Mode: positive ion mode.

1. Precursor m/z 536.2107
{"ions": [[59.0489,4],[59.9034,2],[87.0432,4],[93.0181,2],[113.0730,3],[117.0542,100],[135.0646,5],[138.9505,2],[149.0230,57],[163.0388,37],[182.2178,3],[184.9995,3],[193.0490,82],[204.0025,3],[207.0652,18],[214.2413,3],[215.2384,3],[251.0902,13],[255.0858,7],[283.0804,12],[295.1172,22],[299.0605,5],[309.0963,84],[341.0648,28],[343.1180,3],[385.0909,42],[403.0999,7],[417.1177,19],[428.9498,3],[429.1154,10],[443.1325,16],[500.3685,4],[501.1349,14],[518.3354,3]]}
Ion C26H34NO11+, likely [M+NH4]+ of C26H30O11; structure open. Confidence 0.96. Retention time: 804 s.
Fragment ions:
m/z 59.0489 C3H7O+
m/z 117.0542 C5H9O3+
m/z 135.0646 C5H11O4+
m/z 149.0230 C8H5O3+
m/z 163.0388 C9H7O3+
m/z 193.0490 C10H9O4+
m/z 207.0652 C11H11O4+
m/z 251.0902 C13H15O5+
m/z 255.0858 C12H15O6+
m/z 283.0804 C13H15O7+
m/z 295.1172 C15H19O6+
m/z 299.0605 C9H15O11+
m/z 309.0963 C15H17O7+
m/z 403.0999 C20H19O9+
m/z 417.1177 C21H21O9+
m/z 443.1325 C23H23O9+

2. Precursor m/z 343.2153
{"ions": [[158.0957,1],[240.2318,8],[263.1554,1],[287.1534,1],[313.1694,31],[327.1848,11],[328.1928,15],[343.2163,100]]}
The ion is C24H27N2+. Confidence 1.00. Retention time: 805 s.
Fragment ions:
m/z 313.1694 C22H21N2+
m/z 327.1848 C23H23N2+
m/z 328.1928 C23H24N2+•
m/z 343.2163 C24H27N2+ precursor

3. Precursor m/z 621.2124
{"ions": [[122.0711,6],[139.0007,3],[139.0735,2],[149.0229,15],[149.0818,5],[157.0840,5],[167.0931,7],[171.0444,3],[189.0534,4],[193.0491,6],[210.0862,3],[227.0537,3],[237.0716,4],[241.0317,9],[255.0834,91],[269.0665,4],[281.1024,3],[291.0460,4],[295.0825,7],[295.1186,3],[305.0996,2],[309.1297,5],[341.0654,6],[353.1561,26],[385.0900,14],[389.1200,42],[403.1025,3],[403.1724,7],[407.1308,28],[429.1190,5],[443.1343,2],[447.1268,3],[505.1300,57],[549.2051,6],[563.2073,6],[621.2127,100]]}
Ion C28H38NaO14+, likely [M+Na]+ of C28H38O14; structure open. Confidence 0.92. Retention time: 808 s.
Fragment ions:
m/z 149.0229 C8H5O3+
m/z 157.0840 C6H14NaO3+
m/z 193.0491 C10H9O4+
m/z 241.0317 C8H10NaO7+
m/z 255.0834 C10H16NaO6+
m/z 291.0460 C12H12NaO7+
m/z 309.1297 C14H22NaO6+
m/z 341.0654 C18H13O7+
m/z 353.1561 C16H26NaO7+
m/z 389.1200 C18H22NaO8+
m/z 403.1724 C20H28NaO7+
m/z 407.1308 C18H24NaO9+
m/z 429.1190 C13H26NaO14+
m/z 505.1300 C22H26NaO12+
m/z 563.2073 C26H36NaO12+
m/z 621.2127 C28H38NaO14+ precursor

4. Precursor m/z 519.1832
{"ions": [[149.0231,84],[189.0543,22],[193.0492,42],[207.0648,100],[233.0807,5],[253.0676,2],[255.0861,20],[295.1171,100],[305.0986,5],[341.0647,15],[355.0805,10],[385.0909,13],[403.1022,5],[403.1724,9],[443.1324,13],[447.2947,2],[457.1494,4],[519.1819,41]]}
Best ion formula, uncertain: C26H31O11+. Confidence 0.80. Retention time: 811 s.
Fragment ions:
m/z 149.0231 C8H5O3+
m/z 189.0543 C11H9O3+
m/z 193.0492 C10H9O4+
m/z 207.0648 C11H11O4+
m/z 233.0807 C13H13O4+
m/z 255.0861 C12H15O6+
m/z 295.1171 C15H19O6+
m/z 341.0647 C18H13O7+
m/z 355.0805 C19H15O7+
m/z 385.0909 C20H17O8+
m/z 403.1022 C20H19O9+
m/z 443.1324 C23H23O9+
m/z 457.1494 C24H25O9+
m/z 519.1819 C26H31O11+ precursor

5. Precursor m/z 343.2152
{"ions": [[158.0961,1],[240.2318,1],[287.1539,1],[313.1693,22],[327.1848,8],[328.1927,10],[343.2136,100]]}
Not annotated. Retention time: 816 s.

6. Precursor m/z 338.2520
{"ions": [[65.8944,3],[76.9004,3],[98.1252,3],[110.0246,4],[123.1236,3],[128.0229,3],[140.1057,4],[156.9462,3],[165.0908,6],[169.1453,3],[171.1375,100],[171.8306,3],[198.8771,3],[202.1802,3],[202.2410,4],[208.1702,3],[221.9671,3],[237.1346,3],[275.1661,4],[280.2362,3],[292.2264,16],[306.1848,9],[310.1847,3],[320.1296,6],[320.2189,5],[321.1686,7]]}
Ion C16H36NO6+, likely [M+NH4]+ of C16H32O6; structure open. Confidence 0.95. Retention time: 817 s.
Chance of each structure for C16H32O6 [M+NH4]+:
2-[2-[2-(2-hydroxyethoxy)ethoxy]ethoxy]ethyl octanoate, CCCCCCCC(=O)OCCOCCOCCOCCO 14%
other 86%
Fragment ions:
m/z 165.0908 C10H13O2+
m/z 171.1375 C10H19O2+

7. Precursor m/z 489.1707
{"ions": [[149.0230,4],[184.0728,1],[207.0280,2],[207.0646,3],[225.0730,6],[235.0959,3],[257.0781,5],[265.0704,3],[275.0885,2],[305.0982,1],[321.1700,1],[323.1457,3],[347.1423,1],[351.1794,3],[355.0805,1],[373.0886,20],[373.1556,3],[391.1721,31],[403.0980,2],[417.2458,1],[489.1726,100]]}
Ion C23H30NaO10+, likely [M+Na]+ of C23H30O10; structure open. Confidence 0.90. Retention time: 819 s.
Fragment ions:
m/z 149.0230 C8H5O3+
m/z 207.0280 C10H7O5+
m/z 207.0646 C11H11O4+
m/z 225.0730 C9H14NaO5+
m/z 235.0959 C13H15O4+
m/z 257.0781 C13H14NaO4+
m/z 265.0704 C13H13O6+
m/z 275.0885 C13H16NaO5+
m/z 305.0982 C14H18NaO6+
m/z 323.1457 C15H24NaO6+
m/z 351.1794 C19H27O6+
m/z 373.0886 C17H18NaO8+
m/z 391.1721 C19H28NaO7+
m/z 403.0980 C18H20NaO9+
m/z 489.1726 C23H30NaO10+ precursor

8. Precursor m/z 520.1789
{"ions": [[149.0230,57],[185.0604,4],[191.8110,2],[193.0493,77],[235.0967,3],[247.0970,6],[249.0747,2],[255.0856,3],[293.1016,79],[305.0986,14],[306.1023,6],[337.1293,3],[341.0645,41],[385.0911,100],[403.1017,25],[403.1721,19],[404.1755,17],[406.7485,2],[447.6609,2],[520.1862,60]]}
Not annotated. Retention time: 821 s.

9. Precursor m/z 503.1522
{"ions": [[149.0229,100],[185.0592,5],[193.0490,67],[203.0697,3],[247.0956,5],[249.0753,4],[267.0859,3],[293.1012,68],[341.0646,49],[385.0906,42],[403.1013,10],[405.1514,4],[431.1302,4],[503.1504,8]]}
The ion is C25H27O11+. Confidence 0.98. Retention time: 821 s.
Fragment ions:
m/z 149.0229 C8H5O3+
m/z 185.0592 C12H9O2+
m/z 193.0490 C10H9O4+
m/z 247.0956 C14H15O4+
m/z 249.0753 C13H13O5+
m/z 293.1012 C15H17O6+
m/z 341.0646 C18H13O7+
m/z 385.0906 C20H17O8+
m/z 403.1013 C20H19O9+
m/z 503.1504 C25H27O11+ precursor

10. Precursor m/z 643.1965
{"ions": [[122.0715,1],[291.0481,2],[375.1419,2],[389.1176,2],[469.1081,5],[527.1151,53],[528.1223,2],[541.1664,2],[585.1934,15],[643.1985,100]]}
Ion C30H36NaO14+, likely [M+Na]+ of C30H36O14; structure open. Confidence 0.91. Retention time: 824 s.
Fragment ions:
m/z 375.1419 C20H23O7+
m/z 469.1081 C22H22NaO10+
m/z 527.1151 C24H24NaO12+
m/z 541.1664 C26H30NaO11+
m/z 643.1985 C30H36NaO14+ precursor

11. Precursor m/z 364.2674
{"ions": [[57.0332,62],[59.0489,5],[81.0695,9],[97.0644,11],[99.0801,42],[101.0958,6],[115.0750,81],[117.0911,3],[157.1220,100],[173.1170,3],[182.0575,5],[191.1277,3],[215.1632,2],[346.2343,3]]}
Ion C18H38NO6+, likely [M+NH4]+ of C18H34O6; structure open. Confidence 0.99. Retention time: 825 s.
Fragment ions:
m/z 57.0332 C3H5O+
m/z 59.0489 C3H7O+
m/z 81.0695 C6H9+
m/z 97.0644 C6H9O+
m/z 99.0801 C6H11O+
m/z 101.0958 C6H13O+
m/z 115.0750 C6H11O2+
m/z 157.1220 C9H17O2+

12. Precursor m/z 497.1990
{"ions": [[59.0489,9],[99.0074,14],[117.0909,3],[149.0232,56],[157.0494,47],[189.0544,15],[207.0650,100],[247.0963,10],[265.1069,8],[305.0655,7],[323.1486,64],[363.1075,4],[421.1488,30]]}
The ion is C24H33O11+. Confidence 0.93. Retention time: 825 s.
Fragment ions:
m/z 59.0489 C3H7O+
m/z 99.0074 C4H3O3+
m/z 149.0232 C8H5O3+
m/z 157.0494 C7H9O4+
m/z 189.0544 C11H9O3+
m/z 207.0650 C11H11O4+
m/z 247.0963 C14H15O4+
m/z 265.1069 C14H17O5+
m/z 305.0655 C15H13O7+
m/z 323.1486 C17H23O6+
m/z 421.1488 C21H25O9+

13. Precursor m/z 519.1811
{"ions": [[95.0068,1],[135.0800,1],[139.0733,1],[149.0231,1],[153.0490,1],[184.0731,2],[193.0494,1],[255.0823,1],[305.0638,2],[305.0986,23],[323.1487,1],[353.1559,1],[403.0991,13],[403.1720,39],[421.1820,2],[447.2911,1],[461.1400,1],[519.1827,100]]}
Ion C24H32NaO11+, likely [M+Na]+ of C24H32O11; structure open. Class: Carboxylic acids and derivatives. Confidence 0.97. Retention time: 837 s.
Fragment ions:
m/z 305.0638 C15H13O7+
m/z 305.0986 C14H18NaO6+
m/z 403.0991 C18H20NaO9+
m/z 403.1720 C20H28NaO7+
m/z 421.1820 C20H30NaO8+
m/z 519.1827 C24H32NaO11+ precursor

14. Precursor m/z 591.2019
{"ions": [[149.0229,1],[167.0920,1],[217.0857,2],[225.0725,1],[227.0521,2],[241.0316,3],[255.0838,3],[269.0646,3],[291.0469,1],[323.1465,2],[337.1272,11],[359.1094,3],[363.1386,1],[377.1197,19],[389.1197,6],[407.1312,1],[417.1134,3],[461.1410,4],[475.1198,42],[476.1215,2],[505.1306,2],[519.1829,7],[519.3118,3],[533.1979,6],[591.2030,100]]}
Ion C27H36NaO13+, likely [M+Na]+ of C27H36O13; structure open. Confidence 0.95. Retention time: 838 s.
Fragment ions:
m/z 217.0857 C13H13O3+
m/z 241.0316 C8H10NaO7+
m/z 255.0838 C10H16NaO6+
m/z 269.0646 C12H13O7+
m/z 323.1465 C15H24NaO6+
m/z 337.1272 C17H21O7+
m/z 359.1094 C17H20NaO7+
m/z 377.1197 C17H22NaO8+
m/z 389.1197 C18H22NaO8+
m/z 417.1134 C19H22NaO9+
m/z 461.1410 C21H26NaO10+
m/z 475.1198 C21H24NaO11+
m/z 505.1306 C22H26NaO12+
m/z 519.1829 C24H32NaO11+
m/z 533.1979 C25H34NaO11+
m/z 591.2030 C27H36NaO13+ precursor

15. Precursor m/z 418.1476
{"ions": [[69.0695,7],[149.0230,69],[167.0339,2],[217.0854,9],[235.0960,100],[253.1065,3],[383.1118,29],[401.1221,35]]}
Ion C21H24NO8+, likely [M+NH4]+ of C21H20O8; structure open. Confidence 1.00. Retention time: 840 s.
Chance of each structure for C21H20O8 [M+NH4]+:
CC(C)(COC(=O)c1ccc(C(=O)O)cc1)COC(=O)c1ccc(C(=O)O)cc1 17%
CC(C)(COC(=O)c1ccccc1C(=O)O)COC(=O)c1ccccc1C(=O)O 7%
CC(C)(COC(=O)c1cccc(C(=O)O)c1)COC(=O)c1cccc(C(=O)O)c1 7%
4-[5-(4-carboxybenzoyl)oxypentoxycarbonyl]benzoic acid, O=C(O)c1ccc(C(=O)OCCCCCOC(=O)c2ccc(C(=O)O)cc2)cc1 4%
other 65%
Fragment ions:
m/z 69.0695 C5H9+
m/z 149.0230 C8H5O3+
m/z 217.0854 C13H13O3+
m/z 235.0960 C13H15O4+
m/z 383.1118 C21H19O7+
m/z 401.1221 C21H21O8+

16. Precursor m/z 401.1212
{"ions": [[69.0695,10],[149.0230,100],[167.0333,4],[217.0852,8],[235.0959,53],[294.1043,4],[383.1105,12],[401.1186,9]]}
The ion is C21H21O8+. Confidence 1.00. Retention time: 840 s.
Fragment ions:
m/z 69.0695 C5H9+
m/z 149.0230 C8H5O3+
m/z 167.0333 C8H7O4+
m/z 217.0852 C13H13O3+
m/z 235.0959 C13H15O4+
m/z 383.1105 C21H19O7+
m/z 401.1186 C21H21O8+ precursor

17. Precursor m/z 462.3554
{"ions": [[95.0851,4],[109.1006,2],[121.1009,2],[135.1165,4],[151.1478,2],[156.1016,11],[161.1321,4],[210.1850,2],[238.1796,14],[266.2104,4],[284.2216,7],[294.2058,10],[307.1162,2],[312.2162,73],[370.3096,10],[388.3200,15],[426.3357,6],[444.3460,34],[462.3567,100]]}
The ion is C28H48NO4+. Confidence 0.99. Retention time: 844 s.
Fragment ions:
m/z 95.0851 C7H11+
m/z 135.1165 C10H15+
m/z 156.1016 C8H14NO2+
m/z 161.1321 C12H17+
m/z 238.1796 C14H24NO2+
m/z 266.2104 C16H28NO2+
m/z 284.2216 C16H30NO3+
m/z 294.2058 C17H28NO3+
m/z 312.2162 C17H30NO4+
m/z 370.3096 C25H40NO+
m/z 388.3200 C25H42NO2+
m/z 426.3357 C28H44NO2+
m/z 444.3460 C28H46NO3+
m/z 462.3567 C28H48NO4+ precursor

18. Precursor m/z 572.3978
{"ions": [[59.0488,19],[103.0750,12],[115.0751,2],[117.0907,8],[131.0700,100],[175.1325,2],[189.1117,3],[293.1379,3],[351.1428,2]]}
Ion C27H58NO11+, likely [M+NH4]+ of C27H54O11; structure open. Confidence 0.98. Retention time: 848 s.
Chance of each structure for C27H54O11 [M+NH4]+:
CC(O)COC(C)COC(C)COC(C)COC(C)COC(C)COC(C)COC(C)COC(C)C(=O)O (in silico) 10%
CC(O)COC(C)COC(C)COC(C)C(=O)OC(C)COC(C)COC(C)COC(C)COC(C)CO 8%
CC(O)COC(C)COC(C)COC(C)COC(C)COC(C)COC(C)COC(C)COCCC(=O)O 7%
other 75%
Fragment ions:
m/z 59.0488 C3H7O+
m/z 103.0750 C5H11O2+
m/z 117.0907 C6H13O2+
m/z 131.0700 C6H11O3+

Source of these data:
Source given for the study: environmental samples
MS platform: LTQ Orbitrap Elite
Run details: material: bulk seawater dissolved organic matter; extract: solid phase extraction, PPL 200 mg
Data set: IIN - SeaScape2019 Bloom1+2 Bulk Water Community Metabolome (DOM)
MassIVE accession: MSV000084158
